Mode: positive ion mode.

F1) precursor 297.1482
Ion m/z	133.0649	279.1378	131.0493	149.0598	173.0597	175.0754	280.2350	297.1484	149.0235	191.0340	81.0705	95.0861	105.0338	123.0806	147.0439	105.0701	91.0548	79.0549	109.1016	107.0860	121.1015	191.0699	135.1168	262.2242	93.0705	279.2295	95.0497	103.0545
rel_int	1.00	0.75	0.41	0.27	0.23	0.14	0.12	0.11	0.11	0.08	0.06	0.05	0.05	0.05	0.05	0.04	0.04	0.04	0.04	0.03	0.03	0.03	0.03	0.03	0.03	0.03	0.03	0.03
ann	C9H9O+	C19H19O2+ (H2O lost)	C9H7O+	C9H9O2+	C11H9O2+	C11H11O2+	-	C19H21O3+ (precursor)	C8H5O3+	-	C6H9+	C7H11+	C7H5O+	C8H11O+	C9H7O2+	C8H9+	-	-	-	-	-	-	-	-	-	-	-	-
Assignment: Ion formula C19H21O3+; adduct and structure open. (p = 0.99). RT = 619 s

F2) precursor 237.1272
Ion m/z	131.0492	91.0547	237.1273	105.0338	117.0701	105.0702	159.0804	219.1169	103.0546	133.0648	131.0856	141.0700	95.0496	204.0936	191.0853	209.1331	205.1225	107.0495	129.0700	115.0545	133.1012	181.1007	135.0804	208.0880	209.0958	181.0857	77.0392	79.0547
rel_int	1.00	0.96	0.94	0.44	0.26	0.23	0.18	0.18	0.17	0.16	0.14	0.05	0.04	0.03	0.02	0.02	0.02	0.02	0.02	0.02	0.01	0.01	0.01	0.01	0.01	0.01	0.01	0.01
ann	C9H7O+	C7H7+	C17H17O+ (precursor)	C7H5O+	C9H9+	C8H9+	C11H11O+ (C6H6 lost)	C17H15+ (H2O lost)	C8H7+	C9H9O+	C10H11+	C11H9+ (C6H8O lost)	-	-	-	-	-	-	-	-	-	-	-	-	-	-	-	-
Assignment: C17H17O+; most likely C17H16O as [M+H]+. No structure assigned. (p = 0.90). RT = 619 s.
Candidates for C17H16O [M+H]+, with the chance of each: 1-(2-ethylphenyl)-3-phenylprop-2-en-1-one, CCc1ccccc1C(=O)C=Cc1ccccc1 0.31; 3-(2-ethylphenyl)-1-phenylprop-2-en-1-one, CCc1ccccc1C=CC(=O)c1ccccc1 0.04; not listed 0.65

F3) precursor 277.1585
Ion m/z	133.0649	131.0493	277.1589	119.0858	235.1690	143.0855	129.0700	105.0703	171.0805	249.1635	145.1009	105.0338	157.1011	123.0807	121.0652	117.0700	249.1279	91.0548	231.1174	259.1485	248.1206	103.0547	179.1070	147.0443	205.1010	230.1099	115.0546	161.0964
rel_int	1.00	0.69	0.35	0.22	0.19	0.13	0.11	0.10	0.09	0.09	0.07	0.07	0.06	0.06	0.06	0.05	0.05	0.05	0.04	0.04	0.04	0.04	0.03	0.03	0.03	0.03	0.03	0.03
ann	C9H9O+	C9H7O+	C20H21O+ (precursor)	C9H11+	-	C11H11+	C10H9+	C8H9+	C12H11O+	C19H21+ (CO lost)	C11H13+	C7H5O+	C12H13+	C8H11O+	C8H9O+	C9H9+	C18H17O+ (C2H4 lost)	C7H7+	C18H15+ (C2H6O lost)	C20H19+ (H2O lost)	-	-	-	-	-	-	-	-
Assignment: Tentative composition C20H21O+. (p = 0.90). RT = 620 s

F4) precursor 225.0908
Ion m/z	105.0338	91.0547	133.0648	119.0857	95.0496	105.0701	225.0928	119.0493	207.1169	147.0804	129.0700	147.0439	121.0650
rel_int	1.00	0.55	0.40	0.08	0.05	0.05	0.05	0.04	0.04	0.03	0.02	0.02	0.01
ann	C7H5O+	C7H7+	C9H9O+ (C6H4O lost)	-	C6H7O+	C8H9+	C15H13O2+ (precursor)	C8H7O+	-	-	-	-	-
Assignment: C15H13O2+; most likely C15H12O2 as [M+H]+. No structure assigned. (p = 0.94). RT = 620 s

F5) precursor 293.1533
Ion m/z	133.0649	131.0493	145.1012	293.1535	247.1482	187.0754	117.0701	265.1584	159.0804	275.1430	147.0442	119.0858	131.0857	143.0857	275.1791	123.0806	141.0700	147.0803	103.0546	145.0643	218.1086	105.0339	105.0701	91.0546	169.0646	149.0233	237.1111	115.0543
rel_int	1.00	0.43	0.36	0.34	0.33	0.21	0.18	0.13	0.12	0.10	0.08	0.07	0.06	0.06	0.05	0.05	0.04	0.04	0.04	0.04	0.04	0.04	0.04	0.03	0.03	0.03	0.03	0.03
ann	C9H9O+	C9H7O+	C11H13+	C20H21O2+ (precursor)	C19H19+ (CH2O2 lost)	C12H11O2+	C9H9+	-	C11H11O+	C20H19O+ (H2O lost)	C9H7O2+	C9H11+	C10H11+	C11H11+	-	C8H11O+	C11H9+	C10H11O+	C8H7+	-	-	-	-	-	-	-	-	-
Assignment: Ion formula C20H21O2+; adduct and structure open. (p = 0.99). RT = 621 s

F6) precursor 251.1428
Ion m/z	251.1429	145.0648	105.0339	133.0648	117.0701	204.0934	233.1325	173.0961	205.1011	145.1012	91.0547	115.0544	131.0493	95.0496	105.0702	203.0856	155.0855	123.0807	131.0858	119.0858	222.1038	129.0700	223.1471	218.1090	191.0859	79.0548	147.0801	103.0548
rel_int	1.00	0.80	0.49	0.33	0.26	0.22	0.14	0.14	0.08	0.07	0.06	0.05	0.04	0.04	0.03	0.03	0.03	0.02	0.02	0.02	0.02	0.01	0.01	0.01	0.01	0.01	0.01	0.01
ann	C18H19O+ (precursor)	C10H9O+	C7H5O+	C9H9O+	C9H9+	C16H12+•	C18H17+ (H2O lost)	C12H13O+ (C6H6 lost)	C16H13+ (C2H6O lost)	C11H13+	C7H7+	C9H7+	C9H7O+	C6H7O+	-	-	-	-	-	-	-	-	-	-	-	-	-	-
Assignment: C18H19O+; most likely C18H18O as [M+H]+. No structure assigned. (p = 0.86). RT = 623 s

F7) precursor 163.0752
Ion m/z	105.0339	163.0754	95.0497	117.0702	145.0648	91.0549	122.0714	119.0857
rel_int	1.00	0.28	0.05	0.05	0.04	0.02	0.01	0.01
ann	C7H5O+ (C3H6O lost)	C10H11O2+ (precursor)	C6H7O+ (C4H4O lost)	C9H9+ (CH2O2 lost)	C10H9O+ (H2O lost)	-	-	-
Assignment: Ion formula C10H11O2+; adduct and structure open. Possibly formed in the source. (p = 1.00). RT = 624 s

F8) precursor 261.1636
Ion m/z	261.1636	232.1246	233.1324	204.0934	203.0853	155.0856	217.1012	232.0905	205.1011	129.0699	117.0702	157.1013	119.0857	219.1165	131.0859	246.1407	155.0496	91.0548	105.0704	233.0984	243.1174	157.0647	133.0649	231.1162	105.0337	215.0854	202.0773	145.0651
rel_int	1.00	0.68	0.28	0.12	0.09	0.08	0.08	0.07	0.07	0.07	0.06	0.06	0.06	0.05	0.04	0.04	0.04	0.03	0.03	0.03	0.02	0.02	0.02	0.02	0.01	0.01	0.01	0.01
ann	C20H21+ (precursor)	C18H16+•	C18H17+ (C2H4 lost)	C16H12+•	C16H11+ (C4H10 lost)	C12H11+	C17H13+ (C3H8 lost)	-	C16H13+ (C4H8 lost)	C10H9+	C9H9+	C12H13+	C9H11+	C17H15+ (C3H6 lost)	C10H11+	-	-	C7H7+	C8H9+	-	-	-	-	-	-	-	-	-
Assignment: Ion formula C20H21+; adduct and structure open. (p = 1.00). RT = 625 s

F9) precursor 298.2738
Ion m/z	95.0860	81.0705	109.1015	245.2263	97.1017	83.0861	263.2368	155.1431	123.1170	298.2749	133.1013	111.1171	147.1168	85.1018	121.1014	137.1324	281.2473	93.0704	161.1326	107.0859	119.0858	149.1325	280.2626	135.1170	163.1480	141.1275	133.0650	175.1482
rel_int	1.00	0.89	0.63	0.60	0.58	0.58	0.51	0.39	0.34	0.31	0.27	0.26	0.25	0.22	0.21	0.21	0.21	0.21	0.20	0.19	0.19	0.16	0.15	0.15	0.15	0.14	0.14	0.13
ann	C7H11+	C6H9+	C8H13+	C18H29+ (2 H2O + NH3 lost)	C7H13+	C6H11+	C18H31O+ (H2O + NH3 lost)	C10H19O+	C9H15+	C18H36NO2+ (precursor)	C10H13+	C8H15+	C11H15+	C6H13+	C9H13+	C10H17+	-	C7H9+	C12H17+	C8H11+	C9H11+	C11H17+	-	C10H15+	C12H19+	C9H17O+	-	-
Assignment: Ion formula C18H36NO2+; adduct and structure open. (p = 1.00). RT = 627 s

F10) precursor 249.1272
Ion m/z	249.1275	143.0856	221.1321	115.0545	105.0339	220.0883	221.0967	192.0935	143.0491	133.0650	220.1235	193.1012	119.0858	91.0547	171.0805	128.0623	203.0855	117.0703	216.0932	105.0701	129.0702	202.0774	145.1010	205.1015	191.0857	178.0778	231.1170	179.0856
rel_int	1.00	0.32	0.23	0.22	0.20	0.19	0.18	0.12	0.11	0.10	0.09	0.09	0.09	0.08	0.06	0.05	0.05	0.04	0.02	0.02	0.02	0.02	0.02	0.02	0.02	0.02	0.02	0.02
ann	C18H17O+ (precursor)	C11H11+	C17H17+ (CO lost)	C9H7+	C7H5O+	C16H12O+•	C16H13O+ (C2H4 lost)	C15H12+•	C10H7O+	C9H9O+	-	C15H13+ (C3H4O lost)	C9H11+	C7H7+	C12H11O+ (C6H6 lost)	C10H8+•	C16H11+ (C2H6O lost)	C9H9+	-	C8H9+	C10H9+	-	C11H13+	C16H13+ (C2H4O lost)	C15H11+ (C3H6O lost)	-	C18H15+ (H2O lost)	C14H11+ (C4H6O lost)
Assignment: Ion formula C18H17O+; adduct and structure open. (p = 0.99). RT = 627 s

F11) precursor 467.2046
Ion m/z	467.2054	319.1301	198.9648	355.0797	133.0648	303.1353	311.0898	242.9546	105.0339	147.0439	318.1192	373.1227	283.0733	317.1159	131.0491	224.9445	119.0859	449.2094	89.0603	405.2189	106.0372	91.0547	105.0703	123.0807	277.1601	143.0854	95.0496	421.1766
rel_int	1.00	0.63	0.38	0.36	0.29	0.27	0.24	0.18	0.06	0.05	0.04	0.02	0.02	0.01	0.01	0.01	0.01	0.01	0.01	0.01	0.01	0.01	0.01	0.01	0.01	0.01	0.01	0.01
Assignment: Not annotated. RT = 631 s

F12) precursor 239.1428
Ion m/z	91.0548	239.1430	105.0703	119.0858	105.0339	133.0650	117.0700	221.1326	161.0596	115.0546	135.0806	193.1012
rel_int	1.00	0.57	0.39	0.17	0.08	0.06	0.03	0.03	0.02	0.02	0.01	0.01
ann	C7H7+	C17H19O+ (precursor)	C8H9+	C9H11+	C7H5O+	C9H9O+	-	-	-	-	-	-
Assignment: Ion formula C17H19O+; adduct and structure open. (p = 1.00). RT = 634 s

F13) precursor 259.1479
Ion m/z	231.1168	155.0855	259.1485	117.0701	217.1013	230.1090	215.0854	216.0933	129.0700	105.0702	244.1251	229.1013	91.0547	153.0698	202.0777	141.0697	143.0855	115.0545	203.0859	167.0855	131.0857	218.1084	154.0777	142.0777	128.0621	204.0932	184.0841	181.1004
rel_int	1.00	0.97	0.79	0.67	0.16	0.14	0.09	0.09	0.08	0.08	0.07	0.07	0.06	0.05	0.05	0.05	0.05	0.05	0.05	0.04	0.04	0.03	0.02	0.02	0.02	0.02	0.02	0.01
ann	C18H15+ (C2H4 lost)	C12H11+	C20H19+ (precursor)	C9H9+	C17H13+ (C3H6 lost)	C18H14+•	C17H11+ (C3H8 lost)	-	C10H9+	C8H9+	-	C18H13+ (C2H6 lost)	C7H7+	C12H9+	-	C11H9+	C11H11+	C9H7+	C16H11+ (C4H8 lost)	C13H11+ (C7H8 lost)	-	-	-	-	-	-	-	-
Assignment: Ion formula C20H19+; adduct and structure open. (p = 1.00). RT = 634 s

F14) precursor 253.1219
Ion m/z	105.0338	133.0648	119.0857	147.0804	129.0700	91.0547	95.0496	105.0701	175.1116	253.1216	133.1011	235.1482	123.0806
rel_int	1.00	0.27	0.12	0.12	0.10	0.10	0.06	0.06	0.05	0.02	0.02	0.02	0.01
ann	C7H5O+	C9H9O+	C9H11+	C10H11O+	C10H9+	C7H7+	C6H7O+	C8H9+	-	C17H17O2+ (precursor)	-	-	-
Assignment: C17H17O2+; most likely C17H16O2 as [M+H]+. No structure assigned. (p = 0.94). RT = 637 s

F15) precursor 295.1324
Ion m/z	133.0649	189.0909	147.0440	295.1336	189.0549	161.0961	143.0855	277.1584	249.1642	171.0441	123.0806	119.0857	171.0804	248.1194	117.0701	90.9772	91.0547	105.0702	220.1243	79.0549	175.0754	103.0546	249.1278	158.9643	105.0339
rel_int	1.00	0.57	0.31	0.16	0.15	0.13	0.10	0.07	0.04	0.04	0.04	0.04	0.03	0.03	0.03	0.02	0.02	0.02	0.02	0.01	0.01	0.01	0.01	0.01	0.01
ann	C9H9O+	C12H13O2+	C9H7O2+	C19H19O3+ (precursor)	C11H9O3+	C11H13O+	C11H11+	-	-	C11H7O2+	C8H11O+	C9H11+	-	-	-	-	-	-	-	-	-	-	-	-	-
Assignment: Ion formula C19H19O3+; adduct and structure open. (p = 0.99). RT = 638 s

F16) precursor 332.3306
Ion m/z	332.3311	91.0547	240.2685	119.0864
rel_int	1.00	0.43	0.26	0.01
ann	C23H42N+ (precursor)	C7H7+	C16H34N+ (C7H8 lost)	-
Assignment: [M]+ of C23H42N: Benzyl-dimethyl-tetradecylammonium, CCCCCCCCCCCCCC[N+](C)(C)Cc1ccccc1, or an isomer much like it. (p = 0.99). RT = 639 s.
Candidates for C23H42N [M]+, with the chance of each: Benzyl-dimethyl-tetradecylammonium, CCCCCCCCCCCCCC[N+](C)(C)Cc1ccccc1 0.99; not listed 0.01

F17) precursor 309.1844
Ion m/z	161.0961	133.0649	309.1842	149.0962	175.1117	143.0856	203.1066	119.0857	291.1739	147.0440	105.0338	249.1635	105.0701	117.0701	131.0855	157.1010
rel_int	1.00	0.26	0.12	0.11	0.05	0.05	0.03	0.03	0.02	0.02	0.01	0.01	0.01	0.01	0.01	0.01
ann	C11H13O+	C9H9O+	C21H25O2+ (precursor)	C10H13O+	C12H15O+	C11H11+	-	-	-	-	-	-	-	-	-	-
Assignment: C21H25O2+; most likely C21H24O2 as [M+H]+. No structure assigned. (p = 0.98). RT = 639 s

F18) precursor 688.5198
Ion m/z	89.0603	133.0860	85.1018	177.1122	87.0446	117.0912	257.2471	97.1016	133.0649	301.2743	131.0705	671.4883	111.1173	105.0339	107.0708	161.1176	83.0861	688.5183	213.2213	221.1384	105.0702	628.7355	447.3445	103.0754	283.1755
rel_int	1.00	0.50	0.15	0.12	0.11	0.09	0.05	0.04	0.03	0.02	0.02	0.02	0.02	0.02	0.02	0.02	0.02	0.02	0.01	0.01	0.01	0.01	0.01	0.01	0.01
ann	C4H9O2+	C6H13O3+	C6H13+	C8H17O4+	C4H7O2+	C6H13O2+	-	C7H13+	C9H9O+	C18H37O3+	C6H11O3+	-	C8H15+	-	C4H11O3+	C8H17O3+	C6H11+	C34H74NO12+ (precursor)	C14H29O+	C10H21O5+	-	-	-	-	C12H27O7+
Assignment: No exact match. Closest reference: Polidocanol, CCCCCCCCCCCCOCCOCCOCCOCCOCCOCCOCCOCCOCCO ([M+NH4]+ 600.4681), shifted by +88.0524 (+C4H8O2). Formula C34H70O12, [M+NH4]+. The link is tentative. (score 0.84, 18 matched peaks). RT = 645 s

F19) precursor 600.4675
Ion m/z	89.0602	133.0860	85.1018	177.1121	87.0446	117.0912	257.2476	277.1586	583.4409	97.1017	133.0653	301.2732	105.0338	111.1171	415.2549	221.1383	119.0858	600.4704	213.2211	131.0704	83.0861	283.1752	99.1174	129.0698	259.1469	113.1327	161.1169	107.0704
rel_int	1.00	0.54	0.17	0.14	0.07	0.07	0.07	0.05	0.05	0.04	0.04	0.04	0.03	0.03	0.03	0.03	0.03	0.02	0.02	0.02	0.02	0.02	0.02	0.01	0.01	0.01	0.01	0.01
ann	C4H9O2+	C6H13O3+	C6H13+	C8H17O4+	C4H7O2+	C6H13O2+	C16H33O2+	-	-	C7H13+	C9H9O+	-	-	-	-	-	-	C30H66NO10+ (precursor)	-	-	-	-	-	-	-	-	-	-
Assignment: C30H66NO10+; most likely C30H62O10 as [M+NH4]+. No structure assigned. (p = 0.96). RT = 645 s.
Candidates for C30H62O10 [M+NH4]+, with the chance of each: CCCCCCCCCCOCC(C)OCC(C)OCCOCCOCCOCCOCCOCCOCCO 0.51; Polidocanol, CCCCCCCCCCCCOCCOCCOCCOCCOCCOCCOCCOCCOCCO 0.03; not listed 0.46

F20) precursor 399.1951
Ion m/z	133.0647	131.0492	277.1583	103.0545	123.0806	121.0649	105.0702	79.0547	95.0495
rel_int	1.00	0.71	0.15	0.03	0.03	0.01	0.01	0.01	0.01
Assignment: No annotation. RT = 649 s

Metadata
Source given for the study: environmental samples
Mass spectrometer: Q Exactive
Study design: Marine sediment was sampled with XAD resin used for in situ extraction of metabolites, and analysed by LC-MS/MS. Runs include sediment extracts, blanks, process controls and a QC.
Preparation in this study: XAD resin in situ extraction of marine sediment; methanol elution; LC-MS/MS on Q Exactive.
Extract: XAD resin in situ extraction
Material: marine sediment
Study: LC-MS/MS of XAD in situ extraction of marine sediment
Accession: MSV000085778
